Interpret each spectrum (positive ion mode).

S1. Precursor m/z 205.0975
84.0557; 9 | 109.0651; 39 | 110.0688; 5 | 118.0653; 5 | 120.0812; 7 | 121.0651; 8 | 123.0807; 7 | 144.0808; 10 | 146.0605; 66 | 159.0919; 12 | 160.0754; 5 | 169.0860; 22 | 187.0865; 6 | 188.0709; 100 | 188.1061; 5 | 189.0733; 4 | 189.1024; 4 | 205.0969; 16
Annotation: C11H12N2O2, [M+H]+: Tryptophan or an isomer (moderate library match). NC(Cc1c[nH]c2ccccc12)C(=O)O Alternative with the same formula: O=C(O)CNCc1c[nH]c2ccccc12. RT 56 s.

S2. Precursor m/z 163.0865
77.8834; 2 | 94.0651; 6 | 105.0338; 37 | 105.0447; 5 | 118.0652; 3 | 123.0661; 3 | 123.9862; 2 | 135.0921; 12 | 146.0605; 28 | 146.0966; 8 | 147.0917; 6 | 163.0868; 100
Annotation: Composition C9H11N2O+; not identified further. Estimated probability 1.00. RT 57 s.

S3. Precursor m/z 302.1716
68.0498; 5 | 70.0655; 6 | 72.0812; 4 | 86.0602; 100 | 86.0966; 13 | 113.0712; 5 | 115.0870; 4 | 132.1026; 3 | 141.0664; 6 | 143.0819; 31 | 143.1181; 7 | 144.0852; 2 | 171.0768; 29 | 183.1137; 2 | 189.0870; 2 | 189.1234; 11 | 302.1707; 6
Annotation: Ion C13H24N3O5+, likely [M+H]+ of C13H23N3O5; structure open. Likely class: Carboxylic acids and derivatives. Estimated probability 0.98. RT 57 s.
Chance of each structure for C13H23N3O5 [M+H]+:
- CC(C)CC(NC(=O)CNC(=O)C1CC(O)CN1)C(=O)O (in silico): 0.10
- CCC(C)C(NC(=O)CNC(=O)C1CC(O)CN1)C(=O)O (in silico): 0.06
- something else: 0.84

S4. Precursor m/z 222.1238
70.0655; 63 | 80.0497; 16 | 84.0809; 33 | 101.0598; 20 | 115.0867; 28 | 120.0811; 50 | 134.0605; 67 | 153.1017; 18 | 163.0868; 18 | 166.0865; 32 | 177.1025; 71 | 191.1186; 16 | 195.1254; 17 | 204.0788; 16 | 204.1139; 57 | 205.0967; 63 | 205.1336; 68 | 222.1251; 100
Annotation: Composition C11H16N3O2+; not identified further. Estimated probability 0.94. RT 58 s.

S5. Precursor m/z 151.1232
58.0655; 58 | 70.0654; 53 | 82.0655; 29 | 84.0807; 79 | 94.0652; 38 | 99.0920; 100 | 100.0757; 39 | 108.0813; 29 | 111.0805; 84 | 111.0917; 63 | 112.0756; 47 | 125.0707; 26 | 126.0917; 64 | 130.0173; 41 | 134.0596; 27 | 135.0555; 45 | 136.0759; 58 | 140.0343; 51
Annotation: Composition C9H15N2+; not identified further. Estimated probability 0.95. RT 59 s.

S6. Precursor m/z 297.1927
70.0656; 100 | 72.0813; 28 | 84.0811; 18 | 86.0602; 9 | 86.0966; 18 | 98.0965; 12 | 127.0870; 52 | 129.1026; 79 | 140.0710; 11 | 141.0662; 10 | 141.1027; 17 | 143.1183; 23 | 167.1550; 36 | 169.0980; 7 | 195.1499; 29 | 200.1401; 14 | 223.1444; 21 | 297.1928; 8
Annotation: Ion C14H25N4O3+, likely [M+H]+ of C14H24N4O3; structure open. Likely class: Carboxylic acids and derivatives. Estimated probability 0.97. RT 60 s.

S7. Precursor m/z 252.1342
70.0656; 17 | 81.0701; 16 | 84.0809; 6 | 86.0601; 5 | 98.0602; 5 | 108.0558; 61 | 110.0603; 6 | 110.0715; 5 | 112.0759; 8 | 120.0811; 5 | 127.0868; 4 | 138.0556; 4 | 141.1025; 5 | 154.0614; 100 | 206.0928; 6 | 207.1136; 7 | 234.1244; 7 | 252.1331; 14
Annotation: Ion C12H18N3O3+, likely [M+H]+ of C12H17N3O3; structure open. Estimated probability 0.86. RT 60 s.

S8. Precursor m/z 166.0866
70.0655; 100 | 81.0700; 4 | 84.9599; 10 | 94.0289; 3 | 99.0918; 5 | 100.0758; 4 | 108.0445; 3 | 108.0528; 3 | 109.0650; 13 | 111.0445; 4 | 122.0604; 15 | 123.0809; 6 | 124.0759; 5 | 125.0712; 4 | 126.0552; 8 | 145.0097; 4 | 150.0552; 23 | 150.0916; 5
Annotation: Composition C9H12NO2+; not identified further. Estimated probability 0.99. RT 61 s.

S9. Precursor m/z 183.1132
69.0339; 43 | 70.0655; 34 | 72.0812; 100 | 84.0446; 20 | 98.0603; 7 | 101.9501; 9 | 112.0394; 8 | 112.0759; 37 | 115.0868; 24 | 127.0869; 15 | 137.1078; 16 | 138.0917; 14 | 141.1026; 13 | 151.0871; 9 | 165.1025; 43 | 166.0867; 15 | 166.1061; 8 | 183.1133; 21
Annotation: Composition C9H15N2O2+; not identified further. Estimated probability 0.99. RT 61 s.

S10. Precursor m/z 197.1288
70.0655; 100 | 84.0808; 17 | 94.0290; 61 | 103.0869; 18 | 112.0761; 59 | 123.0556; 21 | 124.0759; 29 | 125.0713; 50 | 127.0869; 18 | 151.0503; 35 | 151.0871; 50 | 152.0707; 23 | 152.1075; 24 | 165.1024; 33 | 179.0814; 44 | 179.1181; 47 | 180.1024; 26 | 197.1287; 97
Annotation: Composition C10H17N2O2+; not identified further. Estimated probability 0.97. RT 65 s.

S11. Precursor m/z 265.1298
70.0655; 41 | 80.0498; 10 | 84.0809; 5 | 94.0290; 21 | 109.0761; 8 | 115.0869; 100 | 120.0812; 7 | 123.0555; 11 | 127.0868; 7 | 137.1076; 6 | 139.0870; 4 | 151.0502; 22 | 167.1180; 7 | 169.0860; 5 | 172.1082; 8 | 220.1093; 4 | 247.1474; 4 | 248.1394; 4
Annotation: Ion C12H17N4O3+, likely [M+H]+ of C12H16N4O3; structure open. Estimated probability 0.94. RT 66 s.

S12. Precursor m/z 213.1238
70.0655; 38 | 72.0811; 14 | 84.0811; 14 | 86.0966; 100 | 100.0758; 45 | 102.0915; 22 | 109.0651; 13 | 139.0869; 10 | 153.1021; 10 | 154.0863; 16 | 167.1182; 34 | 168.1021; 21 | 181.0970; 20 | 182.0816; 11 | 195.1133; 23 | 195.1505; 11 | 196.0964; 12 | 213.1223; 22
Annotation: Ion C10H17N2O3+, likely [M+H]+ of C10H16N2O3; structure open. Estimated probability 0.90. RT 66 s.

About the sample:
Sample origin: Homo sapiens
Mass spectrometer: Q Exactive
Treatment: peroxymonosulfate bleaching
Material: tooth crown (enamel and dentin)
Method: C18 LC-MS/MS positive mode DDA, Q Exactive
Dataset: phase 3 300 human teeth samples
Accession: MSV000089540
